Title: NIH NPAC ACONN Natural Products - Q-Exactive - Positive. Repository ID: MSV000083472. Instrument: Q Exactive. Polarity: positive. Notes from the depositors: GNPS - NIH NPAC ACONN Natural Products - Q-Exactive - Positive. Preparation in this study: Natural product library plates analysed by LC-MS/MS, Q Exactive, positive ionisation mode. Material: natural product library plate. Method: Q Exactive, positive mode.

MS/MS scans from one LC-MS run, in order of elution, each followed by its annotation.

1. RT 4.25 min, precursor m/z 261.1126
strong (>30%): 189.0546 [C11H9O3+ loss of C4H8O]
medium (5-30%): 131.0491 [C9H7O+ loss of C6H10O3] 243.1017 [C15H15O3+ loss of H2O]
weak (<5%): 159.0438 261.1110 [C15H17O4+ (precursor)]
What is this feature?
Ion formula C15H17O4+; adduct and structure open. Likely class: Coumarins and derivatives. Confidence 1.00.

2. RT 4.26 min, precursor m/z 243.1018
strong (>30%): 189.0546 [C11H9O3+ loss of C4H6] 201.0545 [C12H9O3+ loss of C3H6] 243.1015 [C15H15O3+ (precursor)]
medium (5-30%): 131.0490 [C9H7O+ loss of C6H8O2] 159.0442 [C10H7O2+ loss of C5H8O] 173.0597 [C11H9O2+ loss of C4H6O] 175.0389 [C10H7O3+ loss of C5H8] 187.0389 [C11H7O3+ loss of C4H8] 203.0701 [C12H11O3+ loss of C3H4] 213.0543 [C13H9O3+ loss of C2H6] 215.0702 [C13H11O3+ loss of C2H4]
weak (<5%): 57.0703 69.0703 [C5H9+ loss of C10H6O3] 117.0695 128.0622 129.0700 145.0647 [C10H9O+ loss of C5H6O2] 155.0853 161.0598 228.0781
Best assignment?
Ion formula C15H15O3+; adduct and structure open. Likely class: Coumarins and derivatives. Confidence 1.00.

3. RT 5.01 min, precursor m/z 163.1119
strong (>30%): 84.9598 107.0491 [C7H7O+ loss of C4H8] 135.0803 [C9H11O+ loss of C2H4]
medium (5-30%): 102.9702 163.1116 [C11H15O+ (precursor)]
weak (<5%): 120.9807
Annotation?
Ion formula C11H15O+; adduct and structure open. Confidence 0.99.

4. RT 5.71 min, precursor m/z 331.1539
strong (>30%): 203.0335 [C11H7O4+ loss of C8H16O] 331.1534 [C19H23O5+ (precursor)]
medium (5-30%): 187.0394 [C11H7O3+ loss of C8H16O2] 199.0380 [C12H7O3+ loss of C7H16O2] 215.0703 [C13H11O3+ loss of C6H12O2] 229.0857 [C14H13O3+ loss of C5H10O2] 275.0909 [C15H15O5+ loss of C4H8] 316.0579
weak (<5%): 257.0824
Best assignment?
Ion formula C19H23O5+; adduct and structure open. Likely class: Coumarins and derivatives. Confidence 1.00.

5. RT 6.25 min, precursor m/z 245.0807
strong (>30%): 169.0648 [C12H9O+ loss of C2H4O3] 199.0751 [C13H11O2+ loss of CH2O2] 217.0497 [C12H9O4+ loss of C2H4] 227.0703 [C14H11O3+ loss of H2O] 245.0807 [C14H13O4+ (precursor)]
medium (5-30%): 115.0540 [C9H7+ loss of C5H6O4] 141.0696 [C11H9+ loss of C3H4O4] 143.0490 [C10H7O+ loss of C4H6O3] 143.0855 [C11H11+ loss of C3H2O4] 161.0595 [C10H9O2+ loss of C4H4O2] 171.0806 [C12H11O+ loss of C2H2O3] 173.0595 [C11H9O2+ loss of C3H4O2] 185.0596 [C12H9O2+ loss of C2H4O2] 187.0386 [C11H7O3+ loss of C3H6O] 187.0753 [C12H11O2+ loss of C2H2O2] 197.0598 [C13H9O2+ loss of CH4O2] 201.0905 [C13H13O2+ loss of CO2] 203.0698 [C12H11O3+ loss of C2H2O] 217.0854 [C13H13O3+ loss of CO]
weak (<5%): 128.0618 159.0441 [C10H7O2+ loss of C4H6O2] 215.0697 [C13H11O3+ loss of CH2O]
What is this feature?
Ion C14H13O4+, likely [M+H]+ of C14H12O4; structure open. Confidence 0.76.

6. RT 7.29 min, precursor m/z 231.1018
strong (>30%): 155.0855 [C12H11+ loss of C2H4O3] 157.1013 [C12H13+ loss of C2H2O3] 167.0856 [C13H11+ loss of CH2O2 + H2O] 185.0961 [C13H13O+ loss of CH2O2]
medium (5-30%): 105.0699 [C8H9+ loss of C6H6O3] 129.0699 [C10H9+ loss of C4H6O3] 131.0854 [C10H11+ loss of C4H4O3] 141.0697 [C11H9+ loss of C3H6O3] 142.0777 [C11H10+•] 143.0854 [C11H11+ loss of C3H4O3] 145.1012 [C11H13+ loss of C3H2O3] 161.0598 [C10H9O2+ loss of C4H6O] 169.1013 [C13H13+ loss of CH2O3] 173.0961 [C12H13O+ loss of C2H2O2] 185.1321 203.1071 [C13H15O2+ loss of CO] 213.0913 [C14H13O2+ loss of H2O] 231.1018 [C14H15O3+ (precursor)]
weak (<5%): 152.0622 201.0910 [C13H13O2+ loss of CH2O] 213.1270
Identity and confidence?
Ion formula C14H15O3+; adduct and structure open. Confidence 0.99.

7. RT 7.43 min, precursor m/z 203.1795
strong (>30%): 95.0855 [C7H11+ loss of C8H12] 109.1012 [C8H13+ loss of C7H10] 119.0855 [C9H11+ loss of C6H12] 133.1010 [C10H13+ loss of C5H10] 147.1167 [C11H15+ loss of C4H8] 161.1324 [C12H17+ loss of C3H6] 203.1793 [C15H23+ (precursor)]
medium (5-30%): 69.0702 [C5H9+ loss of C10H14] 81.0700 [C6H9+ loss of C9H14] 83.0856 [C6H11+ loss of C9H12] 93.0700 [C7H9+ loss of C8H14] 105.0699 [C8H9+ loss of C7H14] 107.0855 [C8H11+ loss of C7H12] 121.1011 [C9H13+ loss of C6H10] 123.1169 [C9H15+ loss of C6H8] 131.0857 [C10H11+ loss of C5H12] 135.1166 [C10H15+ loss of C5H8] 157.1011 175.1481 [C13H19+ loss of C2H4]
weak (<5%): 55.0546 [C4H7+ loss of C11H16] 67.0544 [C5H7+ loss of C10H16] 91.0542 [C7H7+ loss of C8H16]
Identity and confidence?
Ion formula C15H23+; adduct and structure open. Confidence 1.00.

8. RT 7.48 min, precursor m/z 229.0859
strong (>30%): 229.0857 [C14H13O3+ (precursor)]
medium (5-30%): 159.0438 [C10H7O2+ loss of C4H6O] 163.0388 [C9H7O3+ loss of C5H6] 175.0389 [C10H7O3+ loss of C4H6] 187.0380 [C11H7O3+ loss of C3H6] 188.0339 201.0666
weak (<5%): 67.0547 [C5H7+ loss of C9H6O3] 104.9508 132.0445 155.0849 [C12H11+ loss of C2H2O3] 160.0393 187.0747 [C12H11O2+ loss of C2H2O] 201.0915 [C13H13O2+ loss of CO] 221.8430
Best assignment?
Ion formula C14H13O3+; adduct and structure open. Confidence 0.97.
